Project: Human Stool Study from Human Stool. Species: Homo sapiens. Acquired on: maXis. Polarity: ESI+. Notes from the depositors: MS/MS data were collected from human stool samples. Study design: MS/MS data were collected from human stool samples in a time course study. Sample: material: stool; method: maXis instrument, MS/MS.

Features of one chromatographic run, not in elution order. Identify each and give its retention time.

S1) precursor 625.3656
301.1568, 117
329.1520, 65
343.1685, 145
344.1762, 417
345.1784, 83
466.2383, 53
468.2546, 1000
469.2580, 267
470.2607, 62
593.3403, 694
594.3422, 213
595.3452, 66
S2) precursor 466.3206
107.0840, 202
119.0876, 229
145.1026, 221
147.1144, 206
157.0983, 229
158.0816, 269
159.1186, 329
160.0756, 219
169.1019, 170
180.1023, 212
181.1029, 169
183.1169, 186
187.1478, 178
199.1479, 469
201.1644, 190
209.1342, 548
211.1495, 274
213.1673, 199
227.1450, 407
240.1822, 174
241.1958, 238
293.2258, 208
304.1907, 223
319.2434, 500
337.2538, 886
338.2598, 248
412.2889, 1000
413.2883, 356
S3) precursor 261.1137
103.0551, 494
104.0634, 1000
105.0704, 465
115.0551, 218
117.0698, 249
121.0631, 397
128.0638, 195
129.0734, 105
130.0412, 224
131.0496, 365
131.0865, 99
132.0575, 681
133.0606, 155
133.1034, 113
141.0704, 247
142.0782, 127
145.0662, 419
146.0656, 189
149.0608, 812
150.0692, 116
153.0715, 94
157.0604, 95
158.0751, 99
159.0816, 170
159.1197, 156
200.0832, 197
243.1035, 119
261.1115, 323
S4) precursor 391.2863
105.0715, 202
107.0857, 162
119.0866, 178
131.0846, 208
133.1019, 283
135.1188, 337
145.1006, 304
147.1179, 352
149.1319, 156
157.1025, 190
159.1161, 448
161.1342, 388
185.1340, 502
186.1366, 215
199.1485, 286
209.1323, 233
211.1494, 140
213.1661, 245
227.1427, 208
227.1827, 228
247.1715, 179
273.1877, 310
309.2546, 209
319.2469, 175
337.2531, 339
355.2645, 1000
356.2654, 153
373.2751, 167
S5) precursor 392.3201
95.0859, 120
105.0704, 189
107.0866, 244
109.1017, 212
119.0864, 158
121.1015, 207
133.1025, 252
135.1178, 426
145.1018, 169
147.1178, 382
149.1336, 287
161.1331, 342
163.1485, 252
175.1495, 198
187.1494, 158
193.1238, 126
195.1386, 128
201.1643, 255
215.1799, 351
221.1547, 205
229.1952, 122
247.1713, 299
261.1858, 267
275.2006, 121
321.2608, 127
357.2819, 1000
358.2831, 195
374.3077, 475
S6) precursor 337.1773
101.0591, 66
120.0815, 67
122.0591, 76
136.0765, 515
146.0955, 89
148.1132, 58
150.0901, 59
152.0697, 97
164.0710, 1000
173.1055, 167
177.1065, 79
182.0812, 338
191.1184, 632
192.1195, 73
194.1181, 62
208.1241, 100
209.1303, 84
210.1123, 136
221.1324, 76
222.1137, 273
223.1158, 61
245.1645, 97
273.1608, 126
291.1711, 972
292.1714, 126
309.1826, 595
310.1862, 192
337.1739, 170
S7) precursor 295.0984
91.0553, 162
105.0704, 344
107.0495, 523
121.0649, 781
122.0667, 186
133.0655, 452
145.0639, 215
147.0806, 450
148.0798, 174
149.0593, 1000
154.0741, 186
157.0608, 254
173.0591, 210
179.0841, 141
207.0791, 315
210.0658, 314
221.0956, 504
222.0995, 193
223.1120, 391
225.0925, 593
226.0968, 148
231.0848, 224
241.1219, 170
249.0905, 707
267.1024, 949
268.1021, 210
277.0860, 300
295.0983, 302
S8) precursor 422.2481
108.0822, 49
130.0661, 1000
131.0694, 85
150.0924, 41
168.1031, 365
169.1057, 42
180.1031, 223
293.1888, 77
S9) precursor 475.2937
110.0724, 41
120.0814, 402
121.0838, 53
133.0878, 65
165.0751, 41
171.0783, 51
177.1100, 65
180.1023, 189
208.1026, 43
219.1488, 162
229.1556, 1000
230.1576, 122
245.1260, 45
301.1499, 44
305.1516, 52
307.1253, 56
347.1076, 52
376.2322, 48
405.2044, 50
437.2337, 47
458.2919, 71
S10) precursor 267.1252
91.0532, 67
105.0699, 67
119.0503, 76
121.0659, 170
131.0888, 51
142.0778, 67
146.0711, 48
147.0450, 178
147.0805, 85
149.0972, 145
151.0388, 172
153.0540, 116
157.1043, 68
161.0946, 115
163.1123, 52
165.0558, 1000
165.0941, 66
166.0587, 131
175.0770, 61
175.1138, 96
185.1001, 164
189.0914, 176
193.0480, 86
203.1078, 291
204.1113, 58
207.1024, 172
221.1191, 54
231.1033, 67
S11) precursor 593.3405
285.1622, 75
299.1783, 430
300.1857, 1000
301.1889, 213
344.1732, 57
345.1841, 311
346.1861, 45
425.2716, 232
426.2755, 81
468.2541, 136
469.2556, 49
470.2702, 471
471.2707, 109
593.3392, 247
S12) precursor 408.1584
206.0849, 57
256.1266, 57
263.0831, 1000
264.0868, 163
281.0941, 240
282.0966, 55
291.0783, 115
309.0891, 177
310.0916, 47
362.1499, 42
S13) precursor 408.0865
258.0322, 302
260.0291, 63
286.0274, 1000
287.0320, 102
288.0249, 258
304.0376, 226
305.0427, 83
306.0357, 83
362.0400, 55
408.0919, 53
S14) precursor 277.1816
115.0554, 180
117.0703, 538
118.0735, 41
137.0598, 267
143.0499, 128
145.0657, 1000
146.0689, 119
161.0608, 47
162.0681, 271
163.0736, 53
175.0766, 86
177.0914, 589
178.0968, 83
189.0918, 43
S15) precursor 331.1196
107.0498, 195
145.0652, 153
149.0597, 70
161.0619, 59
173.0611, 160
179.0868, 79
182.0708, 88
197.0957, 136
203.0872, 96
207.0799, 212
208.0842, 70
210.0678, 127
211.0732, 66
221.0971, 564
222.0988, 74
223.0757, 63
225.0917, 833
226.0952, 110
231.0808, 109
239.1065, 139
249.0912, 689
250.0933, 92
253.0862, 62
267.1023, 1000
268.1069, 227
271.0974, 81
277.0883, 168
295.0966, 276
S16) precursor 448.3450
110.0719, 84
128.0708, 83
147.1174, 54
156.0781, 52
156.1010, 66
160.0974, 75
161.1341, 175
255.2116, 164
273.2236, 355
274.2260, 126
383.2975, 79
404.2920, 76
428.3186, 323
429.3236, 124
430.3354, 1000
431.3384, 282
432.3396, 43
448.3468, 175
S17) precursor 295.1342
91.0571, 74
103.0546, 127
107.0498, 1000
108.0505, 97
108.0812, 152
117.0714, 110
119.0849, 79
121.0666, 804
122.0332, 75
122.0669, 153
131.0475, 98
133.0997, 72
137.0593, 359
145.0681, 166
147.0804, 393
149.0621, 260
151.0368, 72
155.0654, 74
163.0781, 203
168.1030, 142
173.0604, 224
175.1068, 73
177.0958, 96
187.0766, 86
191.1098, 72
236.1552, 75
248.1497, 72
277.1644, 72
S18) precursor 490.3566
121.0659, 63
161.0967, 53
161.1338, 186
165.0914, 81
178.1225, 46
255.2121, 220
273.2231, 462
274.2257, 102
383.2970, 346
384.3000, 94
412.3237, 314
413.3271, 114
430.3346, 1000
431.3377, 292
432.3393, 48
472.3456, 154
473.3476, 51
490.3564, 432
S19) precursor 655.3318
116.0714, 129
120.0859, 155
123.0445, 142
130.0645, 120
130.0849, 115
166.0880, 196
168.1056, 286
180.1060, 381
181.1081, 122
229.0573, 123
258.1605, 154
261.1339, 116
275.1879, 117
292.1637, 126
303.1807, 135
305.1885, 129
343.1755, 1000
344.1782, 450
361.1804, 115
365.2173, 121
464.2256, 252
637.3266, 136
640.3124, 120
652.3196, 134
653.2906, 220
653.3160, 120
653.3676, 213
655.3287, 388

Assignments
S1 (625.3656): Ion C34H49N4O7+, likely [M+H]+ of C34H48N4O7; structure open. Likely class: Tetrapyrroles and derivatives. It comes off at 5.30 min.
Annotated peaks: 301.1568 C17H21N2O3+ | 329.1520 C18H21N2O4+ | 344.1762 C22H22N3O+ | 468.2546 C31H34NO3+
S2 (466.3206): Formula C26H43NO6, ion [M+H]+. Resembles glycocholic acid (CC(CCC(=O)NCC(=O)O)C1CCC2C3C(O)CC4CC(O)CCC4(C)C3CC(O)C12C) but not peak for peak; possibly an isomer. Belongs to Steroids and steroid derivatives. It comes off at 6.46 min.
Annotated peaks: 145.1026 C11H13+ | 158.0816 C7H12NO3+ | 169.1019 C13H13+ | 183.1169 C14H15+ | 187.1478 C14H19+ | 199.1479 C15H19+ | 201.1644 C15H21+ | 209.1342 C16H17+ | 211.1495 C16H19+ | 227.1450 C16H19O+ | 241.1958 C18H25+ | 319.2434 C24H31+ | 337.2538 C24H33O+ | 412.2889 C26H38NO3+ (3 H2O lost)
S3 (261.1137): Composition C15H17O4+; not identified further. It comes off at 5.45 min.
Annotated peaks: 103.0551 C8H7+ | 104.0634 C8H8+• | 105.0704 C8H9+ | 115.0551 C9H7+ | 117.0698 C9H9+ | 130.0412 C9H6O+• | 131.0496 C9H7O+ | 131.0865 C10H11+ | 132.0575 C9H8O+• | 141.0704 C11H9+ | 142.0782 C11H10+• | 145.0662 C10H9O+ | 149.0608 C9H9O2+ | 150.0692 C9H10O2+• | 153.0715 C12H9+ | 159.0816 C11H11O+ | 200.0832 C13H12O2+• | 243.1035 C15H15O3+ (H2O lost) | 261.1115 precursor
S4 (391.2863): [M+H-H2O]+ of C24H40O5: cholic acid, CC(CCC(=O)O)C1CCC2C3C(O)CC4CC(O)CCC4(C)C3CC(O)C12C, or an isomer much like it. Likely class: Steroids and steroid derivatives. It comes off at 6.27 min.
Structure candidates, most likely first: 16% 3alpha,12alpha-Dihydroxy-5beta-chol-8-en-24-oic Acid, CC(CCC(=O)O)C1CCC2C3=C(CC(O)C21C)C1(C)CCC(O)CC1CC3 as [M+H]+ | 10% cholic acid, CC(CCC(=O)O)C1CCC2C3C(O)CC4CC(O)CCC4(C)C3CC(O)C12C as [M+H-H2O]+ | 3% avicholic acid, CC(CCC(=O)O)C1C(O)CC2C3C(O)CC4CC(O)CCC4(C)C3CCC21C as [M+H-H2O]+ | 71% none of these
Annotated peaks: 107.0857 C8H11+ | 119.0866 C9H11+ | 133.1019 C10H13+ | 147.1179 C11H15+ | 157.1025 C12H13+ | 161.1342 C12H17+ | 185.1340 C14H17+ | 199.1485 C15H19+ | 209.1323 C16H17+ | 211.1494 C16H19+ | 213.1661 C16H21+ | 247.1715 C16H23O2+ | 273.1877 C18H25O2+ | 337.2531 C24H33O+ (3 H2O lost) | 355.2645 C24H35O2+ (2 H2O lost) | 373.2751 C24H37O3+ (H2O lost)
S5 (392.3201): Composition C24H42NO3+; not identified further. Likely class: Steroids and steroid derivatives. It comes off at 6.50 min.
Annotated peaks: 95.0859 C7H11+ | 105.0704 C8H9+ | 107.0866 C8H11+ | 109.1017 C8H13+ | 119.0864 C9H11+ | 121.1015 C9H13+ | 133.1025 C10H13+ | 135.1178 C10H15+ | 145.1018 C11H13+ | 147.1178 C11H15+ | 149.1336 C11H17+ | 161.1331 C12H17+ | 163.1485 C12H19+ | 175.1495 C13H19+ | 187.1494 C14H19+ | 193.1238 C12H17O2+ | 195.1386 C12H19O2+ | 201.1643 C15H21+ | 215.1799 C16H23+ | 221.1547 C14H21O2+ | 229.1952 C17H25+ | 247.1713 C16H23O2+ | 261.1858 C17H25O2+ | 275.2006 C18H27O2+ | 321.2608 C24H33+ (H9NO3 lost) | 357.2819 C24H37O2+ (H2O + NH3 lost) | 374.3077 C24H40NO2+ (H2O lost)
S6 (337.1773): Composition C17H25N2O5+; not identified further. It comes off at 4.73 min.
Annotated peaks: 101.0591 C5H9O2+ | 120.0815 C8H10N+ | 136.0765 C8H10NO+ | 148.1132 C10H14N+ | 164.0710 C9H10NO2+ | 182.0812 C9H12NO3+ | 191.1184 C11H15N2O+ | 194.1181 C11H16NO2+ | 209.1303 C11H17N2O2+ | 210.1123 C11H16NO3+ | 222.1137 C12H16NO3+ | 245.1645 C15H21N2O+ (C2H4O4 lost) | 273.1608 C16H21N2O2+ (CH2O2 + H2O lost) | 291.1711 C16H23N2O3+ (CH2O2 lost) | 309.1826 C16H25N2O4+ (CO lost) | 337.1739 precursor
S7 (295.0984): Composition C18H15O4+; not identified further. It comes off at 4.75 min.
Annotated peaks: 91.0553 C7H7+ | 105.0704 C8H9+ | 107.0495 C7H7O+ | 121.0649 C8H9O+ | 133.0655 C9H9O+ | 147.0806 C10H11O+ | 149.0593 C9H9O2+ | 221.0956 C16H13O+ (C2H2O3 lost) | 223.1120 C16H15O+ (C2O3 lost) | 225.0925 C15H13O2+ (C3H2O2 lost) | 249.0905 C17H13O2+ (CH2O2 lost) | 267.1024 C17H15O3+ (CO lost) | 277.0860 C18H13O3+ (H2O lost) | 295.0983 precursor
S8 (422.2481): Ion C25H32N3O3+, likely [M+H]+ of C25H31N3O3; structure open. It comes off at 7.07 min.
Annotated peaks: 108.0822 C7H10N+ | 130.0661 C9H8N+ | 150.0924 C9H12NO+ | 168.1031 C9H14NO2+ | 180.1031 C10H14NO2+ | 293.1888 C16H25N2O3+
S9 (475.2937): Ion C25H39N4O5+, likely [M+H]+ of C25H38N4O5; structure open. It comes off at 4.60 min.
Structure candidates for C25H38N4O5 [M+H]+, most likely first: 12% CCC(C)C(NC(=O)C1CCCN1C(=O)C(Cc1ccccc1)NC(=O)C(N)C(C)C)C(=O)O (in silico) | 5% CC(C)CC(NC(=O)C1CCCN1C(=O)C(Cc1ccccc1)NC(=O)C(N)C(C)C)C(=O)O (in silico) | 83% none of these
Annotated peaks: 110.0724 C5H8N3+ | 120.0814 C8H10N+ | 180.1023 C10H14NO2+ | 219.1488 C13H19N2O+ | 229.1556 C11H21N2O3+ | 245.1260 C9H17N4O4+ | 305.1516 C16H21N2O4+
S10 (267.1252): Composition C14H19O5+; not identified further. It comes off at 4.97 min.
Annotated peaks: 105.0699 C8H9+ | 119.0503 C8H7O+ | 121.0659 C8H9O+ | 147.0450 C9H7O2+ | 147.0805 C10H11O+ | 149.0972 C10H13O+ | 151.0388 C8H7O3+ | 163.1123 C11H15O+ | 165.0558 C9H9O3+ | 175.0770 C11H11O2+ (C3H8O3 lost) | 189.0914 C12H13O2+ (C2H6O3 lost) | 203.1078 C13H15O2+ (CH2O2 + H2O lost) | 207.1024 C12H15O3+ (C2H4O2 lost) | 221.1191 C13H17O3+ (CH2O2 lost) | 231.1033 C14H15O3+ (2 H2O lost)
S11 (593.3405): Ion C33H45N4O6+, likely [M+H]+ of C33H44N4O6; structure open. Likely class: Tetrapyrroles and derivatives. It comes off at 5.76 min.
Structure candidates for C33H44N4O6 [M+H]+, most likely first: 49% Urobilinogen, CCC1=C(C)C(Cc2[nH]c(Cc3[nH]c(CC4NC(=O)C(C)=C4CC)c(C)c3CCC(=O)O)c(CCC(=O)O)c2C)NC1=O | 4% CCC=C(C)C(Cc1[nH]c(C=C2N=C(CC3NC(=O)C(C)=C3CC)C(C)=C2CCC(=O)O)c(CCC(=O)O)c1C)NC=O | 47% none of these
Annotated peaks: 285.1622 C17H21N2O2+ | 299.1783 C18H23N2O2+ | 300.1857 C18H24N2O2+• | 345.1841 C19H25N2O4+ | 470.2702 C31H36NO3+ | 593.3392 precursor
S12 (408.1584): Ion C22H22N3O5+, likely [M+H]+ of C22H21N3O5; structure open. It comes off at 7.08 min.
Structure candidates for C22H21N3O5 [M+H]+, most likely first: 23% CC(C)C(NC(=O)c1cc2c([nH]c3ccccc32)c(-c2ccc(CO)o2)n1)C(=O)O (in silico) | 77% none of these
Annotated peaks: 263.0831 C16H11N2O2+ | 281.0941 C16H13N2O3+ | 291.0783 C17H11N2O3+ | 309.0891 C17H13N2O4+ (C5H9NO lost) | 362.1499 C21H20N3O3+ (CH2O2 lost)
S13 (408.0865): Ion C19H19ClNO7+, likely [M+H]+ of C19H18ClNO7; structure open. Likely class: Benzene and substituted derivatives. It comes off at 4.92 min.
Structure candidates for C19H18ClNO7 [M+H]+, most likely first: 49% CCOC(=O)c1c(COCC(=O)O)nc(C)c(C(=O)O)c1-c1ccccc1Cl | 3% CCOC(=O)c1c(C)nc(CO)c(C(=O)OCC(=O)O)c1-c1ccccc1Cl (in silico) | 48% none of these
Annotated peaks: 258.0322 C14H9ClNO2+ | 286.0274 C15H9ClNO3+ | 304.0376 C15H11ClNO4+
S14 (277.1816): C17H26O4, seen as [M+H-H2O]+. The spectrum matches 6-Gingerol, CCCCCC(O)CC(=O)CCc1ccc(O)c(OC)c1 (MSI level 2). Compound class: Benzenoids / Phenols. It comes off at 7.15 min.
Annotated peaks: 115.0554 C9H7+ | 117.0703 C9H9+ | 137.0598 C8H9O2+ | 143.0499 C10H7O+ | 145.0657 C10H9O+ | 161.0608 C10H9O2+ | 162.0681 C10H10O2+• | 175.0766 C11H11O2+ | 177.0914 C11H13O2+ | 189.0918 C12H13O2+ (C5H12O lost)
S15 (331.1196): Ion C18H19O6+, likely [M+H]+ of C18H18O6; structure open. It comes off at 4.76 min.
Annotated peaks: 107.0498 C7H7O+ | 145.0652 C10H9O+ | 149.0597 C9H9O2+ | 173.0611 C11H9O2+ | 179.0868 C14H11+ | 197.0957 C14H13O+ | 203.0872 C16H11+ | 210.0678 C14H10O2+• | 221.0971 C16H13O+ | 223.0757 C15H11O2+ | 225.0917 C15H13O2+ | 231.0808 C17H11O+ | 239.1065 C16H15O2+ (C2H4O4 lost) | 249.0912 C17H13O2+ (CH6O4 lost) | 253.0862 C16H13O3+ (C2H6O3 lost) | 267.1023 C17H15O3+ (CH2O2 + H2O lost) | 271.0974 C16H15O4+ (C2H4O2 lost) | 277.0883 C18H13O3+ (3 H2O lost) | 295.0966 C18H15O4+ (2 H2O lost)
S16 (448.3450): Composition C27H46NO4+; not identified further. Likely class: Steroids and steroid derivatives. It comes off at 5.50 min.
Annotated peaks: 128.0708 C6H10NO2+ | 147.1174 C11H15+ | 160.0974 C7H14NO3+ | 161.1341 C12H17+ | 255.2116 C19H27+ | 273.2236 C19H29O+ | 383.2975 C26H39O2+ (CH7NO2 lost) | 430.3354 C27H44NO3+ (H2O lost) | 448.3468 precursor
S17 (295.1342): Composition C19H19O3+; not identified further. It comes off at 6.87 min.
Annotated peaks: 103.0546 C8H7+ | 107.0498 C7H7O+ | 117.0714 C9H9+ | 137.0593 C8H9O2+ | 147.0804 C10H11O+ | 173.0604 C11H9O2+ | 187.0766 C12H11O2+
S18 (490.3566): Ion C29H48NO5+, likely [M+H]+ of C29H47NO5; structure open. Likely class: Steroids and steroid derivatives. It comes off at 6.16 min.
Structure candidates for C29H47NO5 [M+H]+, most likely first: 15% CC(=O)OC1CC(CO)CNC12OC1CC3C4CCC5CC(O)CCC5(C)C4CCC3(C)C1C2C (in silico) | 3% CC(=O)OC1CCC2(C)C(CCC3C2CCC2(C)C3CC3OC4(NCC(CO)CC4O)C(C)C32)C1 (in silico) | 82% none of these
Annotated peaks: 121.0659 C8H9O+ | 161.0967 C11H13O+ | 161.1338 C12H17+ | 165.0914 C10H13O2+ | 178.1225 C11H16NO+ | 255.2121 C19H27+ | 273.2231 C19H29O+ | 383.2970 C26H39O2+ | 412.3237 C27H42NO2+ (C2H6O3 lost) | 430.3346 C27H44NO3+ (C2H4O2 lost) | 472.3456 C29H46NO4+ (H2O lost) | 490.3564 precursor
S19 (655.3318): Level 4: C36H40F2N8O2 | [M+H]+. It comes off at 5.06 min.
Annotated peaks: 116.0714 C5H10NO2+ | 123.0445 C7H7O2+ | 166.0880 C9H12NO2+ | 180.1060 C5H12F2N5+ | 229.0573 C13H7F2N2+ | 258.1605 C15H20N3O+ | 292.1637 C16H20F2N3+ | 305.1885 C15H22FN6+ | 343.1755 C19H21F2N4+ | 637.3266 C36H39F2N8O+ (H2O lost) | 640.3124 C35H38F2N8O2+• | 655.3287 precursor
